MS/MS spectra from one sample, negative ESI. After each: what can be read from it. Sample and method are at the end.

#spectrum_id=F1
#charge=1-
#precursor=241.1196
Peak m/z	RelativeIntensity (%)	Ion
197.1297	100	C10H17N2O2- (CO2 lost)
241.1193	31	C11H17N2O4- (precursor)
82.0302	30	C4H4NO-
61.9887	22
120.9062	17
55.0243	14
58.8975	13
END
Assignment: Composition C11H17N2O4-; not identified further. Estimated probability 0.99. RT = 3.1 min CE 77.

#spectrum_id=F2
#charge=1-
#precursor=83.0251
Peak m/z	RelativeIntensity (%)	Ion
83.0252	100	C3H3N2O- (precursor)
41.0146	40
40.0068	14
40.0193	6	C2H2N- (HNCO lost)
70.0486	4
END
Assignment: Composition C3H3N2O-; not identified further. Estimated probability 1.00. RT = 3.1 min CE 77.

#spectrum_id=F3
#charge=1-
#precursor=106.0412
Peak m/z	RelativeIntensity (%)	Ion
41.0146	100
65.0147	73	C3HN2- (C2H3N lost)
66.0100	63
64.0068	24	C3N2-•
50.9239	20
END
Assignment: Composition C5H4N3-; not identified further. Estimated probability 0.98. RT = 3.1 min CE 77.

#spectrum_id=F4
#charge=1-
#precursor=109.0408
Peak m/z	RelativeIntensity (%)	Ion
67.0302	100	C3H3N2- (C2H2O lost)
109.0409	67	C5H5N2O- (precursor)
82.0299	22	C4H4NO- (HCN lost)
50.0038	12	C3N- (C2H5NO lost)
65.0515	11
48.9515	10
END
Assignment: Ion C5H5N2O-, likely [M-H]- of C5H6N2O; structure open. Estimated probability 0.97. RT = 3.1 min CE 77.
Structure candidates for C5H6N2O [M-H]-, most likely first: N-[(Z)-2-cyanoethenyl]acetamide, CC(=O)NC=CC#N 36%; N-(1-cyanoethenyl)acetamide, C=C(C#N)NC(C)=O 12%; 1-Acetylimidazole, CC(=O)n1ccnc1 4%; something else 48%

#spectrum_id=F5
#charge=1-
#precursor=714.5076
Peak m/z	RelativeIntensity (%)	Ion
253.2176	100	C16H29O2-
281.2481	68	C18H33O2-
78.9591	20	O3P-
140.0126	8	C2H7NO4P-
279.2343	5
348.8077	5
253.2517	5
333.0247	4
196.0403	4
END
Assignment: [M-H]- of PE 16:1_18:1, C39H74NO8P (rule-based lipid annotation). RT = 3.1 min CE 77.

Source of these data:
Source: Escherichia coli
Acquired on: Thermo Orbitrap Exploris 240
Dose: 4x MIC
Time: 0 h
Material: bacterial cell pellet
Strain: clinical isolate
Dataset: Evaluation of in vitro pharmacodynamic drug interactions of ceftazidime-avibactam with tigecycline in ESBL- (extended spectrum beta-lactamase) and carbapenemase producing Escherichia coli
